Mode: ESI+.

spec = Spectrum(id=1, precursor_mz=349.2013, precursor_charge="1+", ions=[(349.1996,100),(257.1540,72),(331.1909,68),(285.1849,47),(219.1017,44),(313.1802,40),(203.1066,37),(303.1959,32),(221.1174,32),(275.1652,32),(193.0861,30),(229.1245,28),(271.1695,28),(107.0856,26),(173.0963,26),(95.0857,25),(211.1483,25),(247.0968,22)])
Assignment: C20H29O5+; most likely C20H28O5 as [M+H]+. No structure assigned. Confidence 0.89. Eluted at 8.9 min.
Peak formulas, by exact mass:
95.0857 = C7H11+
107.0856 = C8H11+
173.0963 = C12H13O+ loss of C8H16O4
193.0861 = C11H13O3+ loss of C9H16O2
203.1066 = C13H15O2+ loss of C7H14O3
211.1483 = C16H19+ loss of C4H10O5
219.1017 = C13H15O3+ loss of C7H14O2
221.1174 = C13H17O3+ loss of C7H12O2
247.0968 = C14H15O4+ loss of C6H14O
257.1540 = C17H21O2+ loss of C3H8O3
271.1695 = C18H23O2+ loss of C2H6O3
275.1652 = C17H23O3+ loss of C3H6O2
285.1849 = C19H25O2+ loss of CH2O2 + H2O
303.1959 = C19H27O3+ loss of CH2O2
313.1802 = C20H25O3+ loss of 2 H2O
331.1909 = C20H27O4+ loss of H2O
349.1996 = C20H29O5+ precursor

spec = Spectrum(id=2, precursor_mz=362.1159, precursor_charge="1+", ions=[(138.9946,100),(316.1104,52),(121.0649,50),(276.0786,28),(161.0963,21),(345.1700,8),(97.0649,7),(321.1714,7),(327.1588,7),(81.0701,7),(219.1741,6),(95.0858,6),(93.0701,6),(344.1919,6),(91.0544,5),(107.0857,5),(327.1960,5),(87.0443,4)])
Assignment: [M+H]+ of C19H20ClNO4. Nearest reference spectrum bezafibrate, c1cc(CCNC(=O)c2ccc(Cl)cc2)ccc1OC(C)(C)C(=O)O; the fit is partial, so an isomer is as likely. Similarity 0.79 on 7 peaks. Eluted at 8.8 min.
Peak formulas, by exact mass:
87.0443 = C4H7O2+
121.0649 = C8H9O+
138.9946 = C7H4ClO+
161.0963 = C11H13O+
276.0786 = C15H15ClNO2+ loss of C4H6O2
316.1104 = C18H19ClNO2+ loss of CH2O2

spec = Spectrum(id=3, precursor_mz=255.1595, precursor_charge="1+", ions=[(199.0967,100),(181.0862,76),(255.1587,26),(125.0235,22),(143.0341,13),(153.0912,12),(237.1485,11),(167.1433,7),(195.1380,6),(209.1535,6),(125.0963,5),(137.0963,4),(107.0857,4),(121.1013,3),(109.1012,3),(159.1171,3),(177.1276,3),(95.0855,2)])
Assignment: The ion is C14H23O4+. Confidence 1.00. Eluted at 9.0 min.
Peak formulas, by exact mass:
125.0235 = C6H5O3+ loss of C8H18O
125.0963 = C8H13O+ loss of C6H10O3
143.0341 = C6H7O4+ loss of C8H16
153.0912 = C9H13O2+ loss of C5H10O2
167.1433 = C11H19O+ loss of C3H4O3
181.0862 = C10H13O3+ loss of C4H10O
195.1380 = C12H19O2+ loss of C2H4O2
199.0967 = C10H15O4+ loss of C4H8
209.1535 = C13H21O2+ loss of CH2O2
237.1485 = C14H21O3+ loss of H2O
255.1587 = C14H23O4+ precursor

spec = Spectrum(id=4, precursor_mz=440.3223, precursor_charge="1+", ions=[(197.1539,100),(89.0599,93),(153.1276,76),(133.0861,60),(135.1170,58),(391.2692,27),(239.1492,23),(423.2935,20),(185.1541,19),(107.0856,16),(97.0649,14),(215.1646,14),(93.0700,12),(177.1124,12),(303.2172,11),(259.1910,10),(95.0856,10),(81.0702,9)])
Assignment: C21H46NO8+; most likely C21H42O8 as [M+NH4]+. No structure assigned. Confidence 1.00. Eluted at 9.0 min.
Peak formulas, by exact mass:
81.0702 = C6H9+
89.0599 = C4H9O2+
93.0700 = C7H9+
95.0856 = C7H11+
97.0649 = C6H9O+
107.0856 = C8H11+
133.0861 = C6H13O3+
135.1170 = C10H15+
153.1276 = C10H17O+
177.1124 = C8H17O4+
185.1541 = C11H21O2+
197.1539 = C12H21O2+
215.1646 = C12H23O3+
239.1492 = C10H23O6+
391.2692 = C20H39O7+ loss of CH7NO

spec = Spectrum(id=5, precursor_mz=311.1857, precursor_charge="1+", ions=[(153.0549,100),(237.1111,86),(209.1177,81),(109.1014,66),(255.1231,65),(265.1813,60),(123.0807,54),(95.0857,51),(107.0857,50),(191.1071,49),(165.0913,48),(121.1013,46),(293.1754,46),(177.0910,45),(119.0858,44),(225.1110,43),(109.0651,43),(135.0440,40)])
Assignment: The ion is C17H27O5+. Confidence 0.98. Eluted at 8.7 min.
Chance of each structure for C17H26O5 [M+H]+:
6% CC1CCC2(C)C(C)C(=O)OC3OC4(C)CCC1(C)C32OO4
5% CCCC1C(=O)C2(C)OOC34C(CCOC3O2)CCC(C)C14
5% CC(C)CC12CCC3C(C)CCC4CC(=O)OC(O1)C43OO2
84% not listed
Peak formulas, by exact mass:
95.0857 = C7H11+
107.0857 = C8H11+
109.0651 = C7H9O+
109.1014 = C8H13+
119.0858 = C9H11+ loss of C8H16O5
121.1013 = C9H13+ loss of C8H14O5
123.0807 = C8H11O+ loss of C9H16O4
135.0440 = C8H7O2+ loss of C9H20O3
153.0549 = C8H9O3+ loss of C9H18O2
165.0913 = C10H13O2+ loss of C7H14O3
177.0910 = C11H13O2+ loss of C6H14O3
191.1071 = C12H15O2+ loss of C5H12O3
209.1177 = C12H17O3+ loss of C5H10O2
255.1231 = C13H19O5+ loss of C4H8
293.1754 = C17H25O4+ loss of H2O

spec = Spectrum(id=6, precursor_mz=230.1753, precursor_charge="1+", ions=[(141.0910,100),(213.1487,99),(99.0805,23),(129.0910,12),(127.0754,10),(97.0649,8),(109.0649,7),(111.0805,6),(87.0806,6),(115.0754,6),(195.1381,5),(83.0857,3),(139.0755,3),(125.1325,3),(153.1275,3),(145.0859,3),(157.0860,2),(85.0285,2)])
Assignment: C12H24NO3+; most likely C12H20O3 as [M+NH4]+. No structure assigned. Confidence 0.94. Eluted at 8.6 min.
Peak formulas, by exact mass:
87.0806 = C5H11O+ loss of C7H13NO2
97.0649 = C6H9O+ loss of C6H15NO2
99.0805 = C6H11O+ loss of C6H13NO2
109.0649 = C7H9O+ loss of C5H15NO2
111.0805 = C7H11O+ loss of C5H13NO2
115.0754 = C6H11O2+ loss of C6H13NO
127.0754 = C7H11O2+ loss of C5H13NO
129.0910 = C7H13O2+ loss of C5H11NO
141.0910 = C8H13O2+ loss of C4H11NO
195.1381 = C12H19O2+ loss of H2O + NH3
213.1487 = C12H21O3+ loss of NH3

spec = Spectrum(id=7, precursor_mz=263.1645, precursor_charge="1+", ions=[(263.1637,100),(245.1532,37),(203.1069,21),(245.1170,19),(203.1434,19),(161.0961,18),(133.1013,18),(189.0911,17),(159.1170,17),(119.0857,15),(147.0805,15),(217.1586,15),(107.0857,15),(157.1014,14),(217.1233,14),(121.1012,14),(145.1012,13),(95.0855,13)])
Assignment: The ion is C16H23O3+. Confidence 1.00. Eluted at 8.6 min.
Peak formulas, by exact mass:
95.0855 = C7H11+ loss of C9H12O3
107.0857 = C8H11+ loss of C8H12O3
119.0857 = C9H11+ loss of C7H12O3
121.1012 = C9H13+ loss of C7H10O3
133.1013 = C10H13+ loss of C6H10O3
145.1012 = C11H13+ loss of C5H10O3
147.0805 = C10H11O+ loss of C6H12O2
157.1014 = C12H13+ loss of C4H10O3
159.1170 = C12H15+ loss of C4H8O3
161.0961 = C11H13O+ loss of C5H10O2
189.0911 = C12H13O2+ loss of C4H10O
203.1069 = C13H15O2+ loss of C3H8O
203.1434 = C14H19O+ loss of C2H4O2
217.1233 = C14H17O2+ loss of C2H6O
217.1586 = C15H21O+ loss of CH2O2
245.1532 = C16H21O2+ loss of H2O
263.1637 = C16H23O3+ precursor

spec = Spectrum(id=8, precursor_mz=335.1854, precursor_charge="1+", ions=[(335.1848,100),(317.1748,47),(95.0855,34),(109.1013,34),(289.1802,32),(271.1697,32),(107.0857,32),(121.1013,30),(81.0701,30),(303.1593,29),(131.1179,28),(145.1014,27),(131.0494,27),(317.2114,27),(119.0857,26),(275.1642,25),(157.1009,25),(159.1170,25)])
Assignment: The ion is C19H27O5+. Confidence 0.98. Eluted at 8.6 min.
Peak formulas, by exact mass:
81.0701 = C6H9+
95.0855 = C7H11+
107.0857 = C8H11+
109.1013 = C8H13+
119.0857 = C9H11+
121.1013 = C9H13+
131.0494 = C9H7O+
145.1014 = C11H13+ loss of C8H14O5
157.1009 = C12H13+ loss of C7H14O5
159.1170 = C12H15+ loss of C7H12O5
271.1697 = C18H23O2+ loss of CH2O2 + H2O
275.1642 = C17H23O3+ loss of C2H4O2
289.1802 = C18H25O3+ loss of CH2O2
303.1593 = C18H23O4+ loss of CH4O
317.1748 = C19H25O4+ loss of H2O
335.1848 = C19H27O5+ precursor

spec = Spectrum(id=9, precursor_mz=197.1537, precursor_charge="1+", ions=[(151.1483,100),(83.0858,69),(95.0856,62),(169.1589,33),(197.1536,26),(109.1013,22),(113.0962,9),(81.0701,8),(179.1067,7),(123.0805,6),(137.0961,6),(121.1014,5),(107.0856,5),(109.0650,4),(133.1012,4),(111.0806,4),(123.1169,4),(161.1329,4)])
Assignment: The ion is C12H21O2+. Confidence 0.99. Eluted at 8.6 min.
Peak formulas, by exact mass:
81.0701 = C6H9+ loss of C6H12O2
83.0858 = C6H11+ loss of C6H10O2
95.0856 = C7H11+ loss of C5H10O2
107.0856 = C8H11+ loss of C4H10O2
109.0650 = C7H9O+ loss of C5H12O
109.1013 = C8H13+ loss of C4H8O2
111.0806 = C7H11O+ loss of C5H10O
113.0962 = C7H13O+ loss of C5H8O
121.1014 = C9H13+ loss of C3H8O2
123.0805 = C8H11O+ loss of C4H10O
133.1012 = C10H13+ loss of C2H8O2
137.0961 = C9H13O+ loss of C3H8O
151.1483 = C11H19+ loss of CH2O2
169.1589 = C11H21O+ loss of CO
197.1536 = C12H21O2+ precursor

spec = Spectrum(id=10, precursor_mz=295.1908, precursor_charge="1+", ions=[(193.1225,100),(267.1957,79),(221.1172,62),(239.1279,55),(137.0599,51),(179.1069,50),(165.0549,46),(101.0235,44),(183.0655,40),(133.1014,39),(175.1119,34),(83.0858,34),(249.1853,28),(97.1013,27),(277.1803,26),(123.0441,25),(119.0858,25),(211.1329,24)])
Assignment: The ion is C17H27O4+. Confidence 0.99. Eluted at 8.8 min.
Peak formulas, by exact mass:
83.0858 = C6H11+
97.1013 = C7H13+ loss of C10H14O4
101.0235 = C4H5O3+ loss of C13H22O
119.0858 = C9H11+ loss of C8H16O4
123.0441 = C7H7O2+ loss of C10H20O2
133.1014 = C10H13+ loss of C7H14O4
137.0599 = C8H9O2+ loss of C9H18O2
165.0549 = C9H9O3+ loss of C8H18O
175.1119 = C12H15O+ loss of C5H12O3
179.1069 = C11H15O2+ loss of C6H12O2
183.0655 = C9H11O4+ loss of C8H16
193.1225 = C12H17O2+ loss of C5H10O2
211.1329 = C12H19O3+ loss of C5H8O
221.1172 = C13H17O3+ loss of C4H10O
239.1279 = C13H19O4+ loss of C4H8
249.1853 = C16H25O2+ loss of CH2O2
267.1957 = C16H27O3+ loss of CO
277.1803 = C17H25O3+ loss of H2O

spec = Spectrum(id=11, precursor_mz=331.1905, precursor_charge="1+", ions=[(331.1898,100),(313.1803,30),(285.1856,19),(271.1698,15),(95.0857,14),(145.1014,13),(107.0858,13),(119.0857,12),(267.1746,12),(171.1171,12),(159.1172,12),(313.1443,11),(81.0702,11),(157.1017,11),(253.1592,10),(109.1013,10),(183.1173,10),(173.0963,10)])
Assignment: The ion is C20H27O4+. Confidence 1.00. Eluted at 8.7 min.
Peak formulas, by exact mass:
81.0702 = C6H9+
95.0857 = C7H11+
107.0858 = C8H11+
109.1013 = C8H13+
119.0857 = C9H11+
145.1014 = C11H13+ loss of C9H14O4
157.1017 = C12H13+ loss of C8H14O4
159.1172 = C12H15+ loss of C8H12O4
171.1171 = C13H15+ loss of C7H12O4
173.0963 = C12H13O+ loss of C8H14O3
183.1173 = C14H15+ loss of C6H12O4
253.1592 = C18H21O+ loss of C2H6O3
267.1746 = C19H23O+ loss of CH2O2 + H2O
271.1698 = C18H23O2+ loss of C2H4O2
285.1856 = C19H25O2+ loss of CH2O2
313.1803 = C20H25O3+ loss of H2O
331.1898 = C20H27O4+ precursor

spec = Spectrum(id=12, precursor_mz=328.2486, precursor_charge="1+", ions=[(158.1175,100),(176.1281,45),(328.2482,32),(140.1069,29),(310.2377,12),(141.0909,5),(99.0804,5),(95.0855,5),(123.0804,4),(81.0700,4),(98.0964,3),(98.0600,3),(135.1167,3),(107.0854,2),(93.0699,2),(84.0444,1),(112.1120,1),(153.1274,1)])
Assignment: C18H33NO4, [M+H]+, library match (level 2). SMILES CC(C)CC1NC(=O)CCCCCCCC(C)OC(=O)CC1O Stereochemistry is not determined. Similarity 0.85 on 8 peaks. Eluted at 8.9 min.
Peak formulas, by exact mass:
107.0854 = C8H11+
112.1120 = C7H14N+
123.0804 = C8H11O+
135.1167 = C10H15+ loss of C8H19NO4
140.1069 = C8H14NO+ loss of C10H20O3
158.1175 = C8H16NO2+ loss of C10H18O2
176.1281 = C8H18NO3+ loss of C10H16O
310.2377 = C18H32NO3+ loss of H2O
328.2482 = C18H34NO4+ precursor

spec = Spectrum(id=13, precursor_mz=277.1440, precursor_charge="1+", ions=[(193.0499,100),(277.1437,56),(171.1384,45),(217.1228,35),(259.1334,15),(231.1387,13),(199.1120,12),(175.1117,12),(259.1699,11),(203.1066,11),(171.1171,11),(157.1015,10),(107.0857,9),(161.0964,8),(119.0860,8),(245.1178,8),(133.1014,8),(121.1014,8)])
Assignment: The ion is C16H21O4+. Confidence 0.99. Eluted at 8.7 min.
Peak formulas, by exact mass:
107.0857 = C8H11+ loss of C8H10O4
119.0860 = C9H11+ loss of C7H10O4
121.1014 = C9H13+ loss of C7H8O4
133.1014 = C10H13+ loss of C6H8O4
157.1015 = C12H13+ loss of C4H8O4
161.0964 = C11H13O+ loss of C5H8O3
171.1171 = C13H15+ loss of C3H6O4
175.1117 = C12H15O+ loss of C4H6O3
193.0499 = C10H9O4+ loss of C6H12
199.1120 = C14H15O+ loss of C2H6O3
203.1066 = C13H15O2+ loss of C3H6O2
217.1228 = C14H17O2+ loss of C2H4O2
231.1387 = C15H19O2+ loss of CH2O2
245.1178 = C15H17O3+ loss of CH4O
259.1334 = C16H19O3+ loss of H2O
277.1437 = C16H21O4+ precursor

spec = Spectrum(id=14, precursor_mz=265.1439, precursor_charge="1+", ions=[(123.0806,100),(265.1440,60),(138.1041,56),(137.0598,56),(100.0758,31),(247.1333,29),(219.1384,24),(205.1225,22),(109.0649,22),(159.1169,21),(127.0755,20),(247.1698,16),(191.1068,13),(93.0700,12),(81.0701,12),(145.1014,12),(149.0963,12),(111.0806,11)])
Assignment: The ion is C15H21O4+. Confidence 1.00. Eluted at 8.7 min.
Peak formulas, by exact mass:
81.0701 = C6H9+ loss of C9H12O4
93.0700 = C7H9+ loss of C8H12O4
109.0649 = C7H9O+ loss of C8H12O3
111.0806 = C7H11O+ loss of C8H10O3
123.0806 = C8H11O+ loss of C7H10O3
127.0755 = C7H11O2+ loss of C8H10O2
137.0598 = C8H9O2+ loss of C7H12O2
145.1014 = C11H13+ loss of C4H8O4
149.0963 = C10H13O+ loss of C5H8O3
159.1169 = C12H15+ loss of C3H6O4
191.1068 = C12H15O2+ loss of C3H6O2
205.1225 = C13H17O2+ loss of C2H4O2
219.1384 = C14H19O2+ loss of CH2O2
247.1333 = C15H19O3+ loss of H2O
265.1440 = C15H21O4+ precursor

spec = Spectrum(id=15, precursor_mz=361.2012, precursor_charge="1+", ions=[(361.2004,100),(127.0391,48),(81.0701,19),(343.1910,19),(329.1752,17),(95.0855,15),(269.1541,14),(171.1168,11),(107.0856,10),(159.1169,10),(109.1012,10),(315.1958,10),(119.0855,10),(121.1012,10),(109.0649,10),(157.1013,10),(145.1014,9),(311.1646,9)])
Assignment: The ion is C21H29O5+. Confidence 1.00. Eluted at 8.5 min.
Peak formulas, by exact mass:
81.0701 = C6H9+
95.0855 = C7H11+
107.0856 = C8H11+
109.0649 = C7H9O+
109.1012 = C8H13+
119.0855 = C9H11+
121.1012 = C9H13+
127.0391 = C6H7O3+
145.1014 = C11H13+
157.1013 = C12H13+
159.1169 = C12H15+
171.1168 = C13H15+ loss of C8H14O5
269.1541 = C18H21O2+ loss of C3H8O3
311.1646 = C20H23O3+ loss of CH6O2
315.1958 = C20H27O3+ loss of CH2O2
329.1752 = C20H25O4+ loss of CH4O
343.1910 = C21H27O4+ loss of H2O
361.2004 = C21H29O5+ precursor

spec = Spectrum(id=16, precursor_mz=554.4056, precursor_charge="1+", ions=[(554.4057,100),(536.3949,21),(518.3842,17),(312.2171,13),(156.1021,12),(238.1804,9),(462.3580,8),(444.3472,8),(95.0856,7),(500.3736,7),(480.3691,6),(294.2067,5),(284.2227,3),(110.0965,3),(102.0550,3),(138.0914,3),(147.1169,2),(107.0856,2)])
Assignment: C31H56NO7+; most likely C31H55NO7 as [M+H]+. No structure assigned. Confidence 0.89. Eluted at 8.5 min.
Peak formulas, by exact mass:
95.0856 = C7H11+
102.0550 = C4H8NO2+
107.0856 = C8H11+
110.0965 = C7H12N+
138.0914 = C8H12NO+
147.1169 = C11H15+
156.1021 = C8H14NO2+
238.1804 = C14H24NO2+
284.2227 = C16H30NO3+
294.2067 = C17H28NO3+
312.2171 = C17H30NO4+
444.3472 = C28H46NO3+ loss of C3H10O4
462.3580 = C28H48NO4+ loss of C3H8O3
480.3691 = C28H50NO5+ loss of C3H6O2
500.3736 = C31H50NO4+ loss of 3 H2O
518.3842 = C31H52NO5+ loss of 2 H2O
536.3949 = C31H54NO6+ loss of H2O
554.4057 = C31H56NO7+ precursor

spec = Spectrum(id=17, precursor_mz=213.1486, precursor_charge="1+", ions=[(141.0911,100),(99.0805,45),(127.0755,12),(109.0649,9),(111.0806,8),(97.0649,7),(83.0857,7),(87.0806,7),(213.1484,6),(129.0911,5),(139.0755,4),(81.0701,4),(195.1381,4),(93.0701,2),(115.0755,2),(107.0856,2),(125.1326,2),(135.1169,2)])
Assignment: The ion is C12H21O3+. Confidence 1.00. Eluted at 8.6 min.
Peak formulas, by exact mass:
81.0701 = C6H9+ loss of C6H12O3
83.0857 = C6H11+ loss of C6H10O3
87.0806 = C5H11O+ loss of C7H10O2
97.0649 = C6H9O+ loss of C6H12O2
99.0805 = C6H11O+ loss of C6H10O2
109.0649 = C7H9O+ loss of C5H12O2
111.0806 = C7H11O+ loss of C5H10O2
127.0755 = C7H11O2+ loss of C5H10O
129.0911 = C7H13O2+ loss of C5H8O
139.0755 = C8H11O2+ loss of C4H10O
141.0911 = C8H13O2+ loss of C4H8O
213.1484 = C12H21O3+ precursor

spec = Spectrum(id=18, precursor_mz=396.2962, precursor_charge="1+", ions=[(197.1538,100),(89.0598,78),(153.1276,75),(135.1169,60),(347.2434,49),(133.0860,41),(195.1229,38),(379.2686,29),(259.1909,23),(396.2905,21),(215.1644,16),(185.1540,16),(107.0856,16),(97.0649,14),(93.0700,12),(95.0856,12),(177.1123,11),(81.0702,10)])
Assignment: C19H42NO7+; most likely C19H38O7 as [M+NH4]+. No structure assigned. Class: Fatty Acyls. Confidence 1.00. Eluted at 9.0 min.
Chance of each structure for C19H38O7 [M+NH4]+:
10% COC(=O)CCCCCCCCCOCCOCCOCCOCCO (in silico)
90% not listed
Peak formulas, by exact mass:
81.0702 = C6H9+
89.0598 = C4H9O2+
93.0700 = C7H9+
95.0856 = C7H11+
97.0649 = C6H9O+
107.0856 = C8H11+
133.0860 = C6H13O3+
135.1169 = C10H15+
153.1276 = C10H17O+
177.1123 = C8H17O4+
185.1540 = C11H21O2+
195.1229 = C8H19O5+
197.1538 = C12H21O2+ loss of C7H21NO5
215.1644 = C12H23O3+ loss of C7H19NO4
347.2434 = C18H35O6+ loss of CH7NO
379.2686 = C19H39O7+ loss of NH3

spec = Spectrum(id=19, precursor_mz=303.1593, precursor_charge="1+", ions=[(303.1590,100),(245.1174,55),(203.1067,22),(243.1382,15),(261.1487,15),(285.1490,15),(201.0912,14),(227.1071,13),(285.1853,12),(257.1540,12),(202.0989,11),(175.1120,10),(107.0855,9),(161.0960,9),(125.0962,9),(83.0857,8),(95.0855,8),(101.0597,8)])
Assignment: The ion is C18H23O4+. Confidence 1.00. Eluted at 8.8 min.
Peak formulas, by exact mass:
83.0857 = C6H11+
95.0855 = C7H11+
101.0597 = C5H9O2+
107.0855 = C8H11+ loss of C10H12O4
125.0962 = C8H13O+ loss of C10H10O3
161.0960 = C11H13O+ loss of C7H10O3
175.1120 = C12H15O+ loss of C6H8O3
201.0912 = C13H13O2+ loss of C5H10O2
202.0989 = C13H14O2+•
203.1067 = C13H15O2+ loss of C5H8O2
227.1071 = C15H15O2+ loss of C3H8O2
243.1382 = C16H19O2+ loss of C2H4O2
245.1174 = C15H17O3+ loss of C3H6O
257.1540 = C17H21O2+ loss of CH2O2
261.1487 = C16H21O3+ loss of C2H2O
285.1490 = C18H21O3+ loss of H2O
303.1590 = C18H23O4+ precursor

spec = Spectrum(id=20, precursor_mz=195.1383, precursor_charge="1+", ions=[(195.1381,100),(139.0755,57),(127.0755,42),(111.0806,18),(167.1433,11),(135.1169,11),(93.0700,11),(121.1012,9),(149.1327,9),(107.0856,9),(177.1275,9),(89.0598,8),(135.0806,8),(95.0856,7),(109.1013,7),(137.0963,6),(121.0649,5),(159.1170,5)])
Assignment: The ion is C12H19O2+. Confidence 1.00. Eluted at 8.7 min.
Peak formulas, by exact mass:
93.0700 = C7H9+ loss of C5H10O2
95.0856 = C7H11+ loss of C5H8O2
107.0856 = C8H11+ loss of C4H8O2
109.1013 = C8H13+ loss of C4H6O2
111.0806 = C7H11O+ loss of C5H8O
121.0649 = C8H9O+ loss of C4H10O
121.1012 = C9H13+ loss of C3H6O2
127.0755 = C7H11O2+ loss of C5H8
135.0806 = C9H11O+ loss of C3H8O
135.1169 = C10H15+ loss of C2H4O2
137.0963 = C9H13O+ loss of C3H6O
139.0755 = C8H11O2+ loss of C4H8
149.1327 = C11H17+ loss of CH2O2
159.1170 = C12H15+ loss of 2 H2O
167.1433 = C11H19O+ loss of CO
177.1275 = C12H17O+ loss of H2O
195.1381 = C12H19O2+ precursor

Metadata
Source given for the study: environmental samples
Instrument: Q Exactive
Study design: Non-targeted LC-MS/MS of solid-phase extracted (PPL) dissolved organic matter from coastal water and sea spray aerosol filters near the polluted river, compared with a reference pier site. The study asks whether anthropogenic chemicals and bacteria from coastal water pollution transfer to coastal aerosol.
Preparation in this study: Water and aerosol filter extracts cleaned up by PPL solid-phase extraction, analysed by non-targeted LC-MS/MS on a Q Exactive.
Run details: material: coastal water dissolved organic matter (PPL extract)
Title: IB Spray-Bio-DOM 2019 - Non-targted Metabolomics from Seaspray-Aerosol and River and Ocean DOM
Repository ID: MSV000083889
